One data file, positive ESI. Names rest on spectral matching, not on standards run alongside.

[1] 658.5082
{283.2632, 100},{133.0855, 25},{177.1131, 22},{284.2664, 18},{89.0603, 14} <C4H9O2+>,{221.1387, 12} <C10H21O5+>,{195.1225, 6} <C8H19O5+>,{183.2118, 6} <C13H27+>,{283.1744, 6} <C12H27O7+>,{117.0920, 5} <C6H13O2+>,{641.4810, 5} <C33H69O11+>,{199.0963, 5} <C10H15O4+>,{377.2108, 5},{327.2003, 5} <C14H31O8+>,{134.0891, 5},{285.2679, 5},{459.2799, 5} <C20H43O11+>,{331.1762, 4} <C16H27O7+>
Call: C33H72NO11+; most likely C33H68O11 as [M+NH4]+. No structure assigned. Likely class: Organooxygen compounds. It comes off at 401 s.
Candidates for C33H68O11 [M+NH4]+, with the chance of each: C13-Alcohol-10-ethoxylate, CCCCCCCCCCCCCOCCOCCOCCOCCOCCOCCOCCOCCOCCOCCO (0.49); CC(C)CCCCCCCCCCOCCOCCOCCOCCOCCOCCOCCOCCOCCOCCO (0.06); not listed (0.45)

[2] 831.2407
{283.0971, 100} <C17H15O4+>,{427.1147, 63},{284.1016, 22},{105.0321, 14} <C5H6NaO+>,{428.1210, 14},{283.2613, 10},{829.5131, 7},{227.1275, 6} <C12H19O4+>,{285.1009, 6},{341.1984, 6},{829.4473, 6},{184.0740, 6},{828.5281, 6},{203.1036, 6} <C11H16NaO2+>,{131.0877, 5},{760.4639, 5},{459.2536, 5},{643.3448, 5}
Call: C48H40NaO12+; most likely C24H20O6 as [2M+Na]+. No structure assigned. This ion alone may not settle the call. It comes off at 382 s.

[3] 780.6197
{255.2331, 100} <C16H31O2+>,{227.2017, 98} <C14H27O2+>,{256.2357, 20},{228.2043, 17},{283.2632, 16},{199.1702, 14} <C12H23O2+>,{780.6204, 11} <precursor>,{284.2677, 5},{311.2964, 3},{200.1736, 2},{257.2386, 2},{299.2563, 2},{778.5777, 2},{95.0853, 1},{351.2144, 1},{229.2056, 1},{177.1121, 1},{109.1032, 1}
Call: C42H86NO11+; most likely C42H82O11 as [M+NH4]+. No structure assigned. Likely class: Glycerolipids. It comes off at 554 s.
Candidates for C42H82O11 [M+NH4]+, with the chance of each: CCCCCCCCCCCCCC(=O)OCCOCCOCCOCCOCCOCCOCCOCCOC(=O)CCCCCCCCCCC (in silico) (0.21); not listed (0.79)

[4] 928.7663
{928.7633, 100} <precursor>,{177.1126, 45},{133.0867, 32},{285.2772, 23} <C18H37O2+>,{89.0587, 23},{257.2471, 16} <C16H33O2+>,{221.1409, 16},{283.2627, 15},{301.2732, 15} <C18H37O3+>,{117.0914, 14} <C6H13O2+>,{197.2242, 12},{169.1946, 12} <C12H25+>,{127.1488, 11} <C9H19+>,{97.1024, 11},{213.2229, 10},{203.1265, 9},{265.1668, 8} <C15H23NO3+•>,{926.7104, 8}
Call: Composition C50H106NO13+; not identified further. Likely class: Organooxygen compounds. It comes off at 592 s.

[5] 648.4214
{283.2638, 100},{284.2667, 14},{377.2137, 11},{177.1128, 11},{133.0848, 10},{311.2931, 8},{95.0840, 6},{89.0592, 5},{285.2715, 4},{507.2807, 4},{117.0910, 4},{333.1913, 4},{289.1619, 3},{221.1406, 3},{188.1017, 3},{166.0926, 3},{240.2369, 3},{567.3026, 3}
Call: No annotation. It comes off at 422 s.

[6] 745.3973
{384.1938, 100},{385.1962, 23},{272.0687, 15} <C16H11NNaO2+>,{311.2945, 7} <C20H39O2+>,{402.2041, 5},{251.0892, 4},{250.0863, 3},{273.0716, 3},{386.1987, 3},{133.0853, 1},{403.2057, 1},{290.0800, 1},{312.2968, 1},{252.0961, 1},{233.0796, 1},{177.1129, 1},{743.4619, 1}
Call: Composition C48H54N2NaO4+; not identified further. Likely class: Benzene and substituted derivatives. It comes off at 434 s.

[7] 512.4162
{133.0869, 100},{89.0591, 45} <C4H9O2+>,{177.1127, 38},{257.2472, 21} <C16H33O2+>,{221.1401, 18} <C13H19NO2+•>,{495.3915, 17} <C26H55O8+>,{327.2035, 15} <C14H31O8+>,{87.0428, 10},{151.0974, 10} <C6H15O4+>,{90.0643, 9},{169.1941, 9} <C12H25+>,{363.3132, 8},{178.1089, 8},{131.0708, 8} <C6H11O3+>,{239.1505, 8} <C10H23O6+>,{113.1286, 7},{97.1025, 7},{195.1188, 7}
Call: C26H58NO8+; most likely C26H54O8 as [M+NH4]+. No structure assigned. Likely class: Organooxygen compounds. It comes off at 394 s.
Candidates for C26H54O8 [M+NH4]+, with the chance of each: Dodecylheptaglycol, CCCCCCCCCCCCOCCOCCOCCOCCOCCOCCOCCO (0.45); not listed (0.55)

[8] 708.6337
{283.2626, 100},{311.2954, 61} <C20H39O2+>,{133.0843, 35},{177.1139, 34},{708.6300, 33} <precursor>,{89.0605, 24},{327.2026, 17} <C14H31O8+>,{705.5197, 15},{117.0923, 15},{284.2679, 13},{301.2760, 13} <C21H35N+•>,{199.1656, 13},{312.2952, 12},{309.2806, 11} <C20H37O2+>,{257.2490, 11} <C16H33O2+>,{495.3870, 11} <C26H55O8+>,{269.2469, 10} <C17H33O2+>,{704.9661, 10}
Call: Composition C40H86NO8+; not identified further. Likely class: Organooxygen compounds. It comes off at 526 s.

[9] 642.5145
{133.0858, 100},{177.1128, 47},{311.2939, 36} <C20H39O2+>,{89.0599, 34} <C4H9O2+>,{625.4905, 28} <C33H69O10+>,{299.2957, 26} <C19H39O2+>,{415.2518, 22} <C18H39O10+>,{211.2429, 21} <C15H31+>,{283.2635, 15},{312.2992, 15},{283.1710, 12} <C19H23O2+>,{327.2003, 11} <C14H31O8+>,{642.5149, 11} <precursor>,{111.1145, 10},{221.1388, 10} <C10H21O5+>,{343.3198, 10} <C21H43O3+>,{107.0870, 9},{639.4567, 9}
Call: C33H72NO10+; most likely C33H68O10 as [M+NH4]+. No structure assigned. Likely class: Organooxygen compounds. It comes off at 450 s.
Candidates for C33H68O10 [M+NH4]+, with the chance of each: CCCCCCCCCCCCCCCOCCOCCOCCOCCOCCOCCOCCOCCOCCO (0.45); not listed (0.55)

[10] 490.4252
{207.1019, 100} <C12H15O3+>,{165.0919, 59} <C10H13O2+>,{208.1055, 21},{149.0956, 15} <C10H13O+>,{166.0947, 7},{147.0795, 6} <C10H11O+>,{111.1170, 6} <C8H15+>,{153.0905, 6} <C9H13O2+>,{97.1012, 5} <C7H13+>,{431.3929, 5},{473.3976, 5},{195.1031, 4},{413.3891, 4},{487.3051, 3},{110.9848, 3},{119.0830, 3},{179.0856, 3},{135.0769, 2}
Call: C31H52O3, [M+NH4]+: alpha-TOCHOPHERYL ACETATE or an isomer (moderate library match). CC(=O)Oc1c(C)c(C)c2c(c1C)CCC(C)(CCCC(C)CCCC(C)CCCC(C)C)O2 The spectrum does not place double bonds or branches. Compound class: Prenol lipids. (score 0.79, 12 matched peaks). It comes off at 585 s.

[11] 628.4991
{133.0869, 100},{89.0597, 54} <C4H9O2+>,{177.1136, 49},{283.2622, 27},{267.1580, 23} <C15H23O4+>,{611.4726, 23} <C32H67O10+>,{415.2518, 20} <C18H39O10+>,{628.5010, 17} <precursor>,{311.2951, 17} <C20H39O2+>,{285.2792, 16} <C18H37O2+>,{221.1404, 16} <C13H19NO2+•>,{612.4761, 12},{87.0450, 11} <C4H7O2+>,{268.1550, 11} <C14H22NO4+>,{117.0890, 10},{239.1476, 10} <C10H23O6+>,{111.1167, 10} <C8H15+>,{131.0700, 9} <C6H11O3+>
Call: C32H70NO10+; most likely C32H66O10 as [M+NH4]+. No structure assigned. Likely class: Organooxygen compounds. It comes off at 432 s.
Candidates for C32H66O10 [M+NH4]+, with the chance of each: CCCCCCCCCCCCCCOCCOCCOCCOCCOCCOCCOCCOCCOCCO (0.45); not listed (0.55)

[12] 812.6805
{812.6798, 100} <precursor>,{257.2472, 46} <C16H33O2+>,{177.1122, 37},{133.0859, 34},{301.2737, 25} <C18H37O3+>,{169.1956, 22} <C12H25+>,{213.2216, 21} <C14H29O+>,{89.0598, 20},{117.0901, 13} <C6H13O2+>,{258.2502, 9},{221.1398, 7},{111.1172, 7} <C8H15+>,{87.0426, 6},{302.2774, 6},{795.6528, 6} <C44H91O11+>,{135.1018, 6} <C6H15O3+>,{161.1179, 6} <C8H17O3+>,{113.1325, 6} <C8H17+>
Call: C44H94NO11+; most likely C44H90O11 as [M+NH4]+. No structure assigned. It comes off at 568 s.
Candidates for C44H90O11 [M+NH4]+, with the chance of each: CCCCCCCCCCCCOCCOCCOCCOCCOCCOCCOCCOCCOCCOCCOCCCCCCCCCCCC (0.48); not listed (0.52)

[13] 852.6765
{283.2639, 100},{227.2013, 100} <C14H27O2+>,{255.2326, 52} <C16H31O2+>,{284.2671, 22},{228.2041, 22},{311.2950, 19} <C20H39O2+>,{256.2361, 16},{852.6771, 13} <precursor>,{199.1701, 12} <C12H23O2+>,{271.2269, 4} <C16H31O3+>,{285.2722, 4},{229.2097, 3},{177.1124, 3},{309.2813, 3},{201.1738, 3},{281.2525, 2},{312.2965, 2},{850.5907, 2}
Call: C46H94NO12+; most likely C46H90O12 as [M+NH4]+. No structure assigned. Likely class: Glycerolipids. It comes off at 575 s.
Candidates for C46H90O12 [M+NH4]+, with the chance of each: CCCCCCCCCCCCCCCC(=O)OCCOCCOCCOCCOCCOCCOCCOCCOCCOC(=O)CCCCCCCCCCC (0.48); CCCCCCCCCCCCCC(=O)OCCOCCOCCOCCOCCOCCOCCOCCOCCOC(=O)CCCCCCCCCCCCC (in silico) (0.06); not listed (0.46)

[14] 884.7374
{884.7336, 100} <precursor>,{133.0858, 50},{257.2462, 27} <C16H33O2+>,{89.0590, 24},{213.2200, 21},{311.2946, 17} <C20H39O2+>,{285.2787, 17} <C18H37O2+>,{301.2744, 16} <C18H37O3+>,{177.1128, 15},{117.0910, 12} <C6H13O2+>,{881.6697, 11},{221.1378, 10},{197.2306, 10},{329.3076, 10} <C23H39N+•>,{258.2485, 9},{169.1934, 8},{85.1001, 8},{882.6591, 7}
Call: C48H102NO12+; most likely C48H98O12 as [M+NH4]+. No structure assigned. Likely class: Organooxygen compounds. It comes off at 596 s.
Candidates for C48H98O12 [M+NH4]+, with the chance of each: CCCCCCCCCCCCCCOCCOCCOCCOCCOCCOCCOCCOCCOCCOCCOCCOCCCCCCCCCCCC (in silico) (0.13); not listed (0.87)

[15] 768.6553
{768.6547, 100} <precursor>,{257.2476, 37} <C16H33O2+>,{133.0862, 29},{177.1128, 27},{301.2741, 22} <C18H37O3+>,{213.2220, 18} <C14H29O+>,{169.1953, 17} <C12H25+>,{89.0598, 11},{117.0914, 10} <C6H13O2+>,{583.4410, 7} <C30H63O10+>,{221.1401, 7},{283.2637, 7},{214.2251, 7},{113.1323, 6} <C8H17+>,{751.6262, 6} <C42H87O10+>,{178.1179, 5},{111.1158, 5},{258.2513, 5}
Call: C42H90NO10+; most likely C42H86O10 as [M+NH4]+. No structure assigned. Likely class: Organooxygen compounds. It comes off at 570 s.
Candidates for C42H86O10 [M+NH4]+, with the chance of each: CCCCCCCCCCCCOCCOCCOCCOCCOCCOCCOCCOCCOCCOCCCCCCCCCCCC (0.48); CCCCCCCCCCCCCCCCCCCCCCCCOCCOCCOCCOCCOCCOCCOCCOCCOCCO (0.05); not listed (0.47)

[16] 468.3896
{133.0854, 100},{89.0594, 82},{177.1122, 71},{451.3637, 42} <C24H51O7+>,{283.1768, 42} <C12H27O7+>,{195.1248, 38} <C11H17NO2+•>,{257.2491, 28} <C16H33O2+>,{169.1926, 19},{90.0625, 15},{117.0916, 14} <C6H13O2+>,{87.0414, 13},{301.2738, 12},{109.0983, 12},{452.3685, 11},{363.3066, 10},{247.8706, 10},{151.0968, 9} <C6H15O4+>,{105.0696, 9} <C8H9+>
Call: Composition C24H54NO7+; not identified further. Likely class: Organooxygen compounds. It comes off at 395 s.

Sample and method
Species: Homo sapiens
Mass spectrometer: maXis
Study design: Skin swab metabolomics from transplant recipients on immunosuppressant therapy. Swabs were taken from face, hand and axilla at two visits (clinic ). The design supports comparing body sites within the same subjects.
Sample: method: reverse phase C18, ESI positive, maXis Impact HD; treatment: immunosuppressant therapy after organ transplant; material: hand skin swab; extract: methanol 100%; time: clinic visit; clinical group: transplant recipients, chronic illness; side: Left
Data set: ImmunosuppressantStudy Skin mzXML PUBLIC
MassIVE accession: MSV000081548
